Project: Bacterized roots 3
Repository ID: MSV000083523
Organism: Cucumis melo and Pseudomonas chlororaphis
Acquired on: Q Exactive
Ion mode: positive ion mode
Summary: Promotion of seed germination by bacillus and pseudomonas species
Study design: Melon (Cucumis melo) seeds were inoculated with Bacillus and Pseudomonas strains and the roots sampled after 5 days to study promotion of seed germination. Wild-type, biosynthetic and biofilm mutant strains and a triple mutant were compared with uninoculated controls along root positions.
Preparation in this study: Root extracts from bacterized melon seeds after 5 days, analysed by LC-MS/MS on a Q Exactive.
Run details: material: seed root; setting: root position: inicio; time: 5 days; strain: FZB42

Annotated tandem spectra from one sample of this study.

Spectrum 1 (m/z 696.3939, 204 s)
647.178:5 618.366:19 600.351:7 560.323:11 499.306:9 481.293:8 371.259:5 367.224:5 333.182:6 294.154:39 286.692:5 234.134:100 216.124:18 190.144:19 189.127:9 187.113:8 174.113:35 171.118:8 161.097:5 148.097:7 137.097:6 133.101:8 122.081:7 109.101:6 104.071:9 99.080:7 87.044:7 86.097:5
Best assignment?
Ion formula C36H58NO12+; adduct and structure open. Likely class: Steroids and steroid derivatives.
Peak assignments: m/z 618.366 C34H52NO9+; m/z 560.323 C31H46NO8+; m/z 499.306 C30H43O6+; m/z 371.259 C24H35O3+; m/z 294.154 C12H24NO7+; m/z 234.134 C10H20NO5+; m/z 216.124 C10H18NO4+; m/z 190.144 C9H20NO3+; m/z 189.127 C13H17O+; m/z 187.113 C13H15O+; m/z 174.113 C8H16NO3+; m/z 171.118 C13H15+; m/z 161.097 C11H13O+; m/z 148.097 C6H14NO3+; m/z 137.097 C9H13O+; m/z 133.101 C10H13+; m/z 122.081 C4H12NO3+; m/z 109.101 C8H13+; m/z 104.071 C4H10NO2+; m/z 99.080 C6H11O+; m/z 87.044 C4H7O2+; m/z 86.097 C5H12N+

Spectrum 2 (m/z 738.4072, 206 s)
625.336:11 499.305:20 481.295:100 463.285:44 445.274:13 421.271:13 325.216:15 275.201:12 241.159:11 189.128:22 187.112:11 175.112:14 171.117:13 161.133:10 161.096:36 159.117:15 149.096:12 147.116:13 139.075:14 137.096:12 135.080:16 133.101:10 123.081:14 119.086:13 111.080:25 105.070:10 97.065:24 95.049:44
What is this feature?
Tentative: Cucurbitacin B 2-O-beta-D-glucoside (C38H56O13, [M+NH4]+), CC(=O)OC(C)(C)C=CC(=O)C(C)(O)C1C(O)CC2(C)C3CC=C4C(CC(OC5OC(CO)C(O)C(O)C5O)C(=O)C4(C)C)C3(C)C(=O)CC12C, or a close isomer.
Peak assignments: m/z 481.295 C30H41O5+; m/z 325.216 C22H29O2+; m/z 241.159 C17H21O+; m/z 189.128 C13H17O+; m/z 187.112 C13H15O+; m/z 175.112 C12H15O+; m/z 171.117 C13H15+; m/z 161.133 C12H17+; m/z 161.096 C11H13O+; m/z 159.117 C12H15+; m/z 149.096 C10H13O+; m/z 147.116 C11H15+; m/z 139.075 C8H11O2+; m/z 137.096 C9H13O+; m/z 135.080 C9H11O+; m/z 133.101 C10H13+; m/z 123.081 C8H11O+; m/z 119.086 C9H11+; m/z 111.080 C7H11O+; m/z 97.065 C6H9O+; m/z 95.049 C6H7O+

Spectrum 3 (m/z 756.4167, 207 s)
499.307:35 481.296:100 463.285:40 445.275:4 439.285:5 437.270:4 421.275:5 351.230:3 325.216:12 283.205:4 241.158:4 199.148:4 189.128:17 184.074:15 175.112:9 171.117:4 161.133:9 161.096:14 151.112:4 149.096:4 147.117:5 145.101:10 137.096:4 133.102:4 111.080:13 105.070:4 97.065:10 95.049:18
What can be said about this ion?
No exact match. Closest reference: Cucurbitacin B 2-O-beta-D-glucoside, CC(=O)OC(C)(C)C=CC(=O)C(C)(O)C1C(O)CC2(C)C3CC=C4C(CC(OC5OC(CO)C(O)C(O)C5O)C(=O)C4(C)C)C3(C)C(=O)CC12C ([M+NH4]+ 738.4059), shifted by +18.0106 (+H2O). Ion formula C38H62NO14+. Treat the relationship as a lead only.
Peak assignments: m/z 499.307 C30H43O6+; m/z 439.285 C28H39O4+; m/z 325.216 C22H29O2+; m/z 241.158 C17H21O+; m/z 199.148 C15H19+; m/z 189.128 C13H17O+; m/z 175.112 C12H15O+; m/z 171.117 C13H15+; m/z 161.133 C12H17+; m/z 161.096 C11H13O+; m/z 151.112 C10H15O+; m/z 149.096 C10H13O+; m/z 147.117 C11H15+; m/z 145.101 C11H13+; m/z 137.096 C9H13O+; m/z 133.102 C10H13+; m/z 111.080 C7H11O+; m/z 105.070 C8H9+; m/z 97.065 C6H9O+; m/z 95.049 C6H7O+

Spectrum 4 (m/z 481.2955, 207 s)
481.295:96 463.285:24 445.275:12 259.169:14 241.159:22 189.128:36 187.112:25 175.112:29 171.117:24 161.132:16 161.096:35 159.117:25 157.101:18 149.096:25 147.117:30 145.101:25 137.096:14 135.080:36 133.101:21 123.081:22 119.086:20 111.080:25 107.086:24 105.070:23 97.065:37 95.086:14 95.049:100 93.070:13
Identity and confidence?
Ion formula C30H41O5+; adduct and structure open. Likely class: Steroids and steroid derivatives.
Peak assignments: m/z 481.295 C30H41O5+ precursor; m/z 463.285 C30H39O4+; m/z 445.275 C30H37O3+; m/z 259.169 C17H23O2+; m/z 241.159 C17H21O+; m/z 189.128 C13H17O+; m/z 187.112 C13H15O+; m/z 175.112 C12H15O+; m/z 171.117 C13H15+; m/z 161.132 C12H17+; m/z 161.096 C11H13O+; m/z 159.117 C12H15+; m/z 157.101 C12H13+; m/z 149.096 C10H13O+; m/z 147.117 C11H15+; m/z 145.101 C11H13+; m/z 137.096 C9H13O+; m/z 135.080 C9H11O+; m/z 133.101 C10H13+; m/z 123.081 C8H11O+; m/z 119.086 C9H11+; m/z 111.080 C7H11O+; m/z 107.086 C8H11+; m/z 105.070 C8H9+; m/z 97.065 C6H9O+; m/z 95.086 C7H11+; m/z 95.049 C6H7O+; m/z 93.070 C7H9+

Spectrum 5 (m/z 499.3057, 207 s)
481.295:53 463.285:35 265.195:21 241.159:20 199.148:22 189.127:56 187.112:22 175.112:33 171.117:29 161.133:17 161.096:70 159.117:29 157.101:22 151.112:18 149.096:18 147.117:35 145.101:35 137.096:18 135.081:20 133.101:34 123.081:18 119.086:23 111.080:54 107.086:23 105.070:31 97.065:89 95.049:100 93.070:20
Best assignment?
Ion formula C30H43O6+; adduct and structure open. Likely class: Steroids and steroid derivatives.
Peak assignments: m/z 481.295 C30H41O5+; m/z 463.285 C30H39O4+; m/z 265.195 C20H25+; m/z 241.159 C17H21O+; m/z 199.148 C15H19+; m/z 189.127 C13H17O+; m/z 187.112 C13H15O+; m/z 175.112 C12H15O+; m/z 171.117 C13H15+; m/z 161.133 C12H17+; m/z 161.096 C11H13O+; m/z 159.117 C12H15+; m/z 157.101 C12H13+; m/z 151.112 C10H15O+; m/z 149.096 C10H13O+; m/z 147.117 C11H15+; m/z 145.101 C11H13+; m/z 137.096 C9H13O+; m/z 135.081 C9H11O+; m/z 133.101 C10H13+; m/z 123.081 C8H11O+; m/z 119.086 C9H11+; m/z 111.080 C7H11O+; m/z 107.086 C8H11+; m/z 105.070 C8H9+; m/z 97.065 C6H9O+; m/z 95.049 C6H7O+; m/z 93.070 C7H9+

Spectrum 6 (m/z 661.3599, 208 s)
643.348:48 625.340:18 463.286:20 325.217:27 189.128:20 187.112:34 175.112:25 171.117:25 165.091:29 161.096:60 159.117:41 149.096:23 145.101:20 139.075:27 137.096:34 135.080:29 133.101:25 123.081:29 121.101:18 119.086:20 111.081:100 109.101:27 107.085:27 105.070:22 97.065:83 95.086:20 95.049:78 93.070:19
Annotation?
Level 3: related to the [M+H-H2O]+ ion of 3-Epi-Isocucurbitacin D, CC(C)(O)C=CC(=O)C(C)(O)C1C(O)CC2(C)C3CC=C4C(CC(=O)C(O)C4(C)C)C3(C)C(=O)CC12C, with +C6H10O5 (+162.0528 Da). That gives C36H53O11+. Reads as a hexose added (glycoside). The formula is firmer than the structure.
Peak assignments: m/z 643.348 C36H51O10+; m/z 463.286 C30H39O4+; m/z 325.217 C22H29O2+; m/z 189.128 C13H17O+; m/z 187.112 C13H15O+; m/z 175.112 C12H15O+; m/z 171.117 C13H15+; m/z 165.091 C10H13O2+; m/z 161.096 C11H13O+; m/z 159.117 C12H15+; m/z 149.096 C10H13O+; m/z 145.101 C11H13+; m/z 139.075 C8H11O2+; m/z 137.096 C9H13O+; m/z 135.080 C9H11O+; m/z 133.101 C10H13+; m/z 123.081 C8H11O+; m/z 121.101 C9H13+; m/z 119.086 C9H11+; m/z 111.081 C7H11O+; m/z 109.101 C8H13+; m/z 107.085 C8H11+; m/z 105.070 C8H9+; m/z 97.065 C6H9O+; m/z 95.086 C7H11+; m/z 95.049 C6H7O+; m/z 93.070 C7H9+

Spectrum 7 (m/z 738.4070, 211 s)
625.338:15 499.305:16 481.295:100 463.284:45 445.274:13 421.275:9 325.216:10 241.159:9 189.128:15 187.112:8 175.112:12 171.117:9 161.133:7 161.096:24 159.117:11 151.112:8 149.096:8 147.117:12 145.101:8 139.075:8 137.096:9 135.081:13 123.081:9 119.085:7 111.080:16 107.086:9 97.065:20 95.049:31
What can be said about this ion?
Putatively Cucurbitacin B 2-O-beta-D-glucoside (C38H56O13, [M+NH4]+): CC(=O)OC(C)(C)C=CC(=O)C(C)(O)C1C(O)CC2(C)C3CC=C4C(CC(OC5OC(CO)C(O)C(O)C5O)C(=O)C4(C)C)C3(C)C(=O)CC12C No standard was run, so an isomer is possible.
Peak assignments: m/z 481.295 C30H41O5+; m/z 421.275 C28H37O3+; m/z 325.216 C22H29O2+; m/z 241.159 C17H21O+; m/z 189.128 C13H17O+; m/z 187.112 C13H15O+; m/z 175.112 C12H15O+; m/z 171.117 C13H15+; m/z 161.133 C12H17+; m/z 161.096 C11H13O+; m/z 159.117 C12H15+; m/z 151.112 C10H15O+; m/z 149.096 C10H13O+; m/z 147.117 C11H15+; m/z 145.101 C11H13+; m/z 139.075 C8H11O2+; m/z 137.096 C9H13O+; m/z 135.081 C9H11O+; m/z 123.081 C8H11O+; m/z 119.085 C9H11+; m/z 111.080 C7H11O+; m/z 107.086 C8H11+; m/z 97.065 C6H9O+; m/z 95.049 C6H7O+

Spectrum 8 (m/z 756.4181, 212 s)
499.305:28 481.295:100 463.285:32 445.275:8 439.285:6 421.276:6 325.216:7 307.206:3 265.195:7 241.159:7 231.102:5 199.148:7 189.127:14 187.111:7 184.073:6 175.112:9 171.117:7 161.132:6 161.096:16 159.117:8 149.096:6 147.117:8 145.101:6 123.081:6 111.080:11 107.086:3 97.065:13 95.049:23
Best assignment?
Level 3: related to the [M+NH4]+ ion of Cucurbitacin B 2-O-beta-D-glucoside, CC(=O)OC(C)(C)C=CC(=O)C(C)(O)C1C(O)CC2(C)C3CC=C4C(CC(OC5OC(CO)C(O)C(O)C5O)C(=O)C4(C)C)C3(C)C(=O)CC12C, with +H2O (+18.0106 Da). Ion formula C38H62NO14+. The link is tentative.
Peak assignments: m/z 499.305 C30H43O6+; m/z 439.285 C28H39O4+; m/z 325.216 C22H29O2+; m/z 241.159 C17H21O+; m/z 231.102 C14H15O3+; m/z 199.148 C15H19+; m/z 189.127 C13H17O+; m/z 187.111 C13H15O+; m/z 175.112 C12H15O+; m/z 171.117 C13H15+; m/z 161.132 C12H17+; m/z 161.096 C11H13O+; m/z 159.117 C12H15+; m/z 149.096 C10H13O+; m/z 147.117 C11H15+; m/z 145.101 C11H13+; m/z 123.081 C8H11O+; m/z 111.080 C7H11O+; m/z 107.086 C8H11+; m/z 97.065 C6H9O+; m/z 95.049 C6H7O+

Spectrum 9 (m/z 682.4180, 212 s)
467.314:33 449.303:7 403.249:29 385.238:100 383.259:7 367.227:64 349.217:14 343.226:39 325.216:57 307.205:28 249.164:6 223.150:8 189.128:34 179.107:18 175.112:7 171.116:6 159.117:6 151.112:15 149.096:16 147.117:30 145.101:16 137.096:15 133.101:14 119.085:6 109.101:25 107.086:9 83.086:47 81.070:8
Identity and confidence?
C36H60NO11+; most likely C36H56O11 as [M+NH4]+. No structure assigned. Likely class: Steroids and steroid derivatives.
Peak assignments: m/z 403.249 C24H35O5+; m/z 385.238 C24H33O4+; m/z 383.259 C25H35O3+; m/z 367.227 C24H31O3+; m/z 349.217 C24H29O2+; m/z 343.226 C22H31O3+; m/z 325.216 C22H29O2+; m/z 307.205 C22H27O+; m/z 249.164 C19H21+; m/z 189.128 C13H17O+; m/z 179.107 C11H15O2+; m/z 175.112 C12H15O+; m/z 159.117 C12H15+; m/z 151.112 C10H15O+; m/z 149.096 C10H13O+; m/z 147.117 C11H15+; m/z 145.101 C11H13+; m/z 137.096 C9H13O+; m/z 133.101 C10H13+; m/z 119.085 C9H11+; m/z 109.101 C8H13+; m/z 107.086 C8H11+; m/z 83.086 C6H11+; m/z 81.070 C6H9+

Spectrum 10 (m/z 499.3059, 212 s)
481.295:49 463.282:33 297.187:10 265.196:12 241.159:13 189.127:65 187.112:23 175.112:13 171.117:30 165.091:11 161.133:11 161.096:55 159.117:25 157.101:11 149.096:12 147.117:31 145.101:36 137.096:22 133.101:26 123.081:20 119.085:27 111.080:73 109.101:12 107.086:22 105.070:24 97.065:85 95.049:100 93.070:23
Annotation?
Ion formula C30H43O6+; adduct and structure open. Likely class: Steroids and steroid derivatives.
Peak assignments: m/z 481.295 C30H41O5+; m/z 265.196 C20H25+; m/z 241.159 C17H21O+; m/z 189.127 C13H17O+; m/z 187.112 C13H15O+; m/z 175.112 C12H15O+; m/z 171.117 C13H15+; m/z 165.091 C10H13O2+; m/z 161.133 C12H17+; m/z 161.096 C11H13O+; m/z 159.117 C12H15+; m/z 157.101 C12H13+; m/z 149.096 C10H13O+; m/z 147.117 C11H15+; m/z 145.101 C11H13+; m/z 137.096 C9H13O+; m/z 133.101 C10H13+; m/z 123.081 C8H11O+; m/z 119.085 C9H11+; m/z 111.080 C7H11O+; m/z 109.101 C8H13+; m/z 107.086 C8H11+; m/z 105.070 C8H9+; m/z 97.065 C6H9O+; m/z 95.049 C6H7O+; m/z 93.070 C7H9+

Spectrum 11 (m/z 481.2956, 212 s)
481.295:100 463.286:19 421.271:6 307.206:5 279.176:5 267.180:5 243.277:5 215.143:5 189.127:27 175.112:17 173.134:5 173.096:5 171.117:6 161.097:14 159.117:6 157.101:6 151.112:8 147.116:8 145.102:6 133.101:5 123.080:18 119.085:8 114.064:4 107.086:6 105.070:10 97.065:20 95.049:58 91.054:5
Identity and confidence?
Ion formula C30H41O5+; adduct and structure open. Likely class: Steroids and steroid derivatives.
Peak assignments: m/z 481.295 C30H41O5+ precursor; m/z 463.286 C30H39O4+; m/z 307.206 C22H27O+; m/z 279.176 C20H23O+; m/z 215.143 C15H19O+; m/z 189.127 C13H17O+; m/z 175.112 C12H15O+; m/z 173.096 C12H13O+; m/z 171.117 C13H15+; m/z 161.097 C11H13O+; m/z 159.117 C12H15+; m/z 157.101 C12H13+; m/z 151.112 C10H15O+; m/z 147.116 C11H15+; m/z 145.102 C11H13+; m/z 133.101 C10H13+; m/z 123.080 C8H11O+; m/z 119.085 C9H11+; m/z 107.086 C8H11+; m/z 105.070 C8H9+; m/z 97.065 C6H9O+; m/z 95.049 C6H7O+; m/z 91.054 C7H7+

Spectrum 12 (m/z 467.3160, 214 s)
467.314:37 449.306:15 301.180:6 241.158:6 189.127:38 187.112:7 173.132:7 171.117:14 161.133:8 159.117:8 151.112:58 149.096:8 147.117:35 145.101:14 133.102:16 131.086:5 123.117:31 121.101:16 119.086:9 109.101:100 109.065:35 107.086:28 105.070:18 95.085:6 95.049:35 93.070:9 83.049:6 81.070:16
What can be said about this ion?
Ion formula C30H43O4+; adduct and structure open.
Peak assignments: m/z 467.314 C30H43O4+ precursor; m/z 449.306 C30H41O3+; m/z 301.180 C19H25O3+; m/z 241.158 C17H21O+; m/z 189.127 C13H17O+; m/z 187.112 C13H15O+; m/z 173.132 C13H17+; m/z 171.117 C13H15+; m/z 161.133 C12H17+; m/z 159.117 C12H15+; m/z 151.112 C10H15O+; m/z 149.096 C10H13O+; m/z 147.117 C11H15+; m/z 145.101 C11H13+; m/z 133.102 C10H13+; m/z 131.086 C10H11+; m/z 123.117 C9H15+; m/z 121.101 C9H13+; m/z 119.086 C9H11+; m/z 109.101 C8H13+; m/z 109.065 C7H9O+; m/z 107.086 C8H11+; m/z 105.070 C8H9+; m/z 95.085 C7H11+; m/z 95.049 C6H7O+; m/z 93.070 C7H9+; m/z 83.049 C5H7O+; m/z 81.070 C6H9+

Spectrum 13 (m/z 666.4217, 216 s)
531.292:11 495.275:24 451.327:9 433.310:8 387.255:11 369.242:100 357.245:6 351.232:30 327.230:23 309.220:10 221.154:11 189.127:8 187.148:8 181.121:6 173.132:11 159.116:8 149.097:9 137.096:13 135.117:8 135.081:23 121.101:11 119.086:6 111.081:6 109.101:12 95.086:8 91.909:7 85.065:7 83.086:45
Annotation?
C36H60NO10+; most likely C36H56O10 as [M+NH4]+. No structure assigned. Likely class: Steroids and steroid derivatives.
Peak assignments: m/z 451.327 C23H47O8+; m/z 369.242 C24H33O3+; m/z 351.232 C24H31O2+; m/z 221.154 C14H21O2+; m/z 189.127 C13H17O+; m/z 187.148 C14H19+; m/z 173.132 C13H17+; m/z 159.116 C12H15+; m/z 149.097 C10H13O+; m/z 137.096 C9H13O+; m/z 135.117 C10H15+; m/z 135.081 C9H11O+; m/z 121.101 C9H13+; m/z 119.086 C9H11+; m/z 111.081 C7H11O+; m/z 109.101 C8H13+; m/z 95.086 C7H11+; m/z 85.065 C5H9O+; m/z 83.086 C6H11+

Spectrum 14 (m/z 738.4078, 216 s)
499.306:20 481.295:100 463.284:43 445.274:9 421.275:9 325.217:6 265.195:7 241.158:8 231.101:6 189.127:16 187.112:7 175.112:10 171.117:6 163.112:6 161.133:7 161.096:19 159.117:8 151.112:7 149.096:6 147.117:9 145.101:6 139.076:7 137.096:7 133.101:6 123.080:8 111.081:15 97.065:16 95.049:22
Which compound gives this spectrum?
Neutral formula C38H56O13 ([M+NH4]+); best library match Cucurbitacin B 2-O-beta-D-glucoside, SMILES CC(=O)OC(C)(C)C=CC(=O)C(C)(O)C1C(O)CC2(C)C3CC=C4C(CC(OC5OC(CO)C(O)C(O)C5O)C(=O)C4(C)C)C3(C)C(=O)CC12C. Regioisomers cannot be ruled out by MS2.
Peak assignments: m/z 481.295 C30H41O5+; m/z 421.275 C28H37O3+; m/z 325.217 C22H29O2+; m/z 265.195 C20H25+; m/z 241.158 C17H21O+; m/z 231.101 C14H15O3+; m/z 189.127 C13H17O+; m/z 187.112 C13H15O+; m/z 175.112 C12H15O+; m/z 171.117 C13H15+; m/z 163.112 C11H15O+; m/z 161.133 C12H17+; m/z 161.096 C11H13O+; m/z 159.117 C12H15+; m/z 151.112 C10H15O+; m/z 149.096 C10H13O+; m/z 147.117 C11H15+; m/z 145.101 C11H13+; m/z 139.076 C8H11O2+; m/z 137.096 C9H13O+; m/z 133.101 C10H13+; m/z 123.080 C8H11O+; m/z 111.081 C7H11O+; m/z 97.065 C6H9O+; m/z 95.049 C6H7O+

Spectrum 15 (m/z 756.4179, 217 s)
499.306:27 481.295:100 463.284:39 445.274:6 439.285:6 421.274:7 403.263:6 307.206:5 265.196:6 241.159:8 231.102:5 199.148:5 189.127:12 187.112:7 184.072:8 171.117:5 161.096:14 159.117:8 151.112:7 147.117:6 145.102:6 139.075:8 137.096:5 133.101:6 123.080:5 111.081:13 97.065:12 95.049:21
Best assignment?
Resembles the [M+NH4]+ spectrum of Cucurbitacin B 2-O-beta-D-glucoside (CC(=O)OC(C)(C)C=CC(=O)C(C)(O)C1C(O)CC2(C)C3CC=C4C(CC(OC5OC(CO)C(O)C(O)C5O)C(=O)C4(C)C)C3(C)C(=O)CC12C, m/z 738.4059); the precursor differs by +H2O. That gives C38H62NO14+. Treat the relationship as a lead only.
Peak assignments: m/z 499.306 C30H43O6+; m/z 439.285 C28H39O4+; m/z 241.159 C17H21O+; m/z 231.102 C14H15O3+; m/z 199.148 C15H19+; m/z 189.127 C13H17O+; m/z 187.112 C13H15O+; m/z 171.117 C13H15+; m/z 161.096 C11H13O+; m/z 159.117 C12H15+; m/z 151.112 C10H15O+; m/z 147.117 C11H15+; m/z 145.102 C11H13+; m/z 139.075 C8H11O2+; m/z 137.096 C9H13O+; m/z 133.101 C10H13+; m/z 123.080 C8H11O+; m/z 111.081 C7H11O+; m/z 97.065 C6H9O+; m/z 95.049 C6H7O+

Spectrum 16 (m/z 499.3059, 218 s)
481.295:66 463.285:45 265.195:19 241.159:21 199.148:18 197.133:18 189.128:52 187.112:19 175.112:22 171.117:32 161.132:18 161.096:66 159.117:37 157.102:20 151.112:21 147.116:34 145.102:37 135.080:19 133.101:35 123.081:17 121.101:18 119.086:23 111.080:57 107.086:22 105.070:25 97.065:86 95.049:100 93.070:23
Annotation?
Ion formula C30H43O6+; adduct and structure open. Likely class: Steroids and steroid derivatives.
Peak assignments: m/z 481.295 C30H41O5+; m/z 463.285 C30H39O4+; m/z 265.195 C20H25+; m/z 241.159 C17H21O+; m/z 199.148 C15H19+; m/z 197.133 C15H17+; m/z 189.128 C13H17O+; m/z 187.112 C13H15O+; m/z 175.112 C12H15O+; m/z 171.117 C13H15+; m/z 161.132 C12H17+; m/z 161.096 C11H13O+; m/z 159.117 C12H15+; m/z 157.102 C12H13+; m/z 151.112 C10H15O+; m/z 147.116 C11H15+; m/z 145.102 C11H13+; m/z 135.080 C9H11O+; m/z 133.101 C10H13+; m/z 123.081 C8H11O+; m/z 121.101 C9H13+; m/z 119.086 C9H11+; m/z 111.080 C7H11O+; m/z 107.086 C8H11+; m/z 105.070 C8H9+; m/z 97.065 C6H9O+; m/z 95.049 C6H7O+; m/z 93.070 C7H9+

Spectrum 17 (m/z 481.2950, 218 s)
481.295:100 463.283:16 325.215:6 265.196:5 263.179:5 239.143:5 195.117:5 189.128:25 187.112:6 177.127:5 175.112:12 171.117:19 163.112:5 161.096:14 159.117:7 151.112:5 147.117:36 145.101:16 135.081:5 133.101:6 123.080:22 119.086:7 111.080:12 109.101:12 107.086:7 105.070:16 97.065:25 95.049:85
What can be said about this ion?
Ion formula C30H41O5+; adduct and structure open.
Peak assignments: m/z 481.295 C30H41O5+ precursor; m/z 463.283 C30H39O4+; m/z 325.215 C22H29O2+; m/z 265.196 C20H25+; m/z 263.179 C20H23+; m/z 239.143 C17H19O+; m/z 195.117 C15H15+; m/z 189.128 C13H17O+; m/z 187.112 C13H15O+; m/z 177.127 C12H17O+; m/z 175.112 C12H15O+; m/z 171.117 C13H15+; m/z 163.112 C11H15O+; m/z 161.096 C11H13O+; m/z 159.117 C12H15+; m/z 151.112 C10H15O+; m/z 147.117 C11H15+; m/z 145.101 C11H13+; m/z 135.081 C9H11O+; m/z 133.101 C10H13+; m/z 123.080 C8H11O+; m/z 119.086 C9H11+; m/z 111.080 C7H11O+; m/z 109.101 C8H13+; m/z 107.086 C8H11+; m/z 105.070 C8H9+; m/z 97.065 C6H9O+; m/z 95.049 C6H7O+

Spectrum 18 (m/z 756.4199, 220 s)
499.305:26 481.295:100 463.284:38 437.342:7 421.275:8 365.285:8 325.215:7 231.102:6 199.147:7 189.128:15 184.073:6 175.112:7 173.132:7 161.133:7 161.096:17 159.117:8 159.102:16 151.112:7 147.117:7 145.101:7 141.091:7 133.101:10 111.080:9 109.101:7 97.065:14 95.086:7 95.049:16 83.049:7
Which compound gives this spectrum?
Level 3: related to the [M+NH4]+ ion of Cucurbitacin B 2-O-beta-D-glucoside, CC(=O)OC(C)(C)C=CC(=O)C(C)(O)C1C(O)CC2(C)C3CC=C4C(CC(OC5OC(CO)C(O)C(O)C5O)C(=O)C4(C)C)C3(C)C(=O)CC12C, with +H2O (+18.0106 Da). That gives C38H62NO14+. The formula is firmer than the structure.
Peak assignments: m/z 499.305 C30H43O6+; m/z 325.215 C22H29O2+; m/z 231.102 C14H15O3+; m/z 199.147 C15H19+; m/z 189.128 C13H17O+; m/z 175.112 C12H15O+; m/z 161.133 C12H17+; m/z 161.096 C11H13O+; m/z 159.117 C12H15+; m/z 151.112 C10H15O+; m/z 147.117 C11H15+; m/z 145.101 C11H13+; m/z 141.091 C8H13O2+; m/z 133.101 C10H13+; m/z 111.080 C7H11O+; m/z 109.101 C8H13+; m/z 97.065 C6H9O+; m/z 95.086 C7H11+; m/z 95.049 C6H7O+

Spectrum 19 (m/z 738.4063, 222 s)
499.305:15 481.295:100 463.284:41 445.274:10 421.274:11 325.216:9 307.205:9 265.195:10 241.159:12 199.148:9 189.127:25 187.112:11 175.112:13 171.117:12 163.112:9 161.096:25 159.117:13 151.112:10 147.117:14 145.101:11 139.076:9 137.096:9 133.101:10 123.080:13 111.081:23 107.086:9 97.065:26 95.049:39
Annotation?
[M+NH4]+, C38H56O13, CC(=O)OC(C)(C)C=CC(=O)C(C)(O)C1C(O)CC2(C)C3CC=C4C(CC(OC5OC(CO)C(O)C(O)C5O)C(=O)C4(C)C)C3(C)C(=O)CC12C, Cucurbitacin B 2-O-beta-D-glucoside [level 2] Regioisomers cannot be ruled out by MS2. Compound class: Steroids and steroid derivatives.
Peak assignments: m/z 481.295 C30H41O5+; m/z 421.274 C28H37O3+; m/z 325.216 C22H29O2+; m/z 307.205 C22H27O+; m/z 265.195 C20H25+; m/z 241.159 C17H21O+; m/z 199.148 C15H19+; m/z 189.127 C13H17O+; m/z 187.112 C13H15O+; m/z 175.112 C12H15O+; m/z 171.117 C13H15+; m/z 163.112 C11H15O+; m/z 161.096 C11H13O+; m/z 159.117 C12H15+; m/z 151.112 C10H15O+; m/z 147.117 C11H15+; m/z 145.101 C11H13+; m/z 139.076 C8H11O2+; m/z 137.096 C9H13O+; m/z 133.101 C10H13+; m/z 123.080 C8H11O+; m/z 111.081 C7H11O+; m/z 107.086 C8H11+; m/z 97.065 C6H9O+; m/z 95.049 C6H7O+

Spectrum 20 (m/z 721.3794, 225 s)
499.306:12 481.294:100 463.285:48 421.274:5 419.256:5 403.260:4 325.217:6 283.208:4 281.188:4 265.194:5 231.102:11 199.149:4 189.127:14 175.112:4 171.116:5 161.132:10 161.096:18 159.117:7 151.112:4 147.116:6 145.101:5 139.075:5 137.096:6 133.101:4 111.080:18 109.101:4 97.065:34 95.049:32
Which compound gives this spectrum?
[M+H]+ of Cucurbitacin B 2-O-beta-D-glucoside (C38H56O13); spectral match. CC(=O)OC(C)(C)C=CC(=O)C(C)(O)C1C(O)CC2(C)C3CC=C4C(CC(OC5OC(CO)C(O)C(O)C5O)C(=O)C4(C)C)C3(C)C(=O)CC12C Regioisomers cannot be ruled out by MS2. Compound class: Lipids and lipid-like molecules / Steroids and steroid derivatives.
Peak assignments: m/z 499.306 C30H43O6+; m/z 481.294 C30H41O5+; m/z 463.285 C30H39O4+; m/z 421.274 C28H37O3+; m/z 325.217 C22H29O2+; m/z 231.102 C14H15O3+; m/z 189.127 C13H17O+; m/z 175.112 C12H15O+; m/z 171.116 C13H15+; m/z 161.132 C12H17+; m/z 161.096 C11H13O+; m/z 159.117 C12H15+; m/z 151.112 C10H15O+; m/z 147.116 C11H15+; m/z 145.101 C11H13+; m/z 139.075 C8H11O2+; m/z 137.096 C9H13O+; m/z 133.101 C10H13+; m/z 111.080 C7H11O+; m/z 109.101 C8H13+; m/z 97.065 C6H9O+; m/z 95.049 C6H7O+

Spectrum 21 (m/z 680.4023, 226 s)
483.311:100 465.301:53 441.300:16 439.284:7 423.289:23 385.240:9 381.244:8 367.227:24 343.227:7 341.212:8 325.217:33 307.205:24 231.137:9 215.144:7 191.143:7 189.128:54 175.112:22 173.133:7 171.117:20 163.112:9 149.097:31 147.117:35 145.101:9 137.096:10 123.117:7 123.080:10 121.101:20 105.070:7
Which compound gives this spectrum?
C36H58NO11+; most likely C36H54O11 as [M+NH4]+. No structure assigned. Likely class: Steroids and steroid derivatives.
Peak assignments: m/z 483.311 C30H43O5+; m/z 441.300 C28H41O4+; m/z 439.284 C28H39O4+; m/z 423.289 C28H39O3+; m/z 381.244 C25H33O3+; m/z 367.227 C24H31O3+; m/z 343.227 C22H31O3+; m/z 341.212 C22H29O3+; m/z 325.217 C22H29O2+; m/z 307.205 C22H27O+; m/z 215.144 C15H19O+; m/z 191.143 C13H19O+; m/z 189.128 C13H17O+; m/z 175.112 C12H15O+; m/z 173.133 C13H17+; m/z 171.117 C13H15+; m/z 163.112 C11H15O+; m/z 149.097 C10H13O+; m/z 147.117 C11H15+; m/z 145.101 C11H13+; m/z 137.096 C9H13O+; m/z 123.117 C9H15+; m/z 123.080 C8H11O+; m/z 121.101 C9H13+; m/z 105.070 C8H9+

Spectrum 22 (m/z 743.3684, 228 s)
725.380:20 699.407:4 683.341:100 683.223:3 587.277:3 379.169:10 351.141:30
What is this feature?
The ion is best explained as C39H48FN8O6+.
Peak assignments: m/z 683.341 C37H45N7O6+•; m/z 351.141 C14H19N6O5+
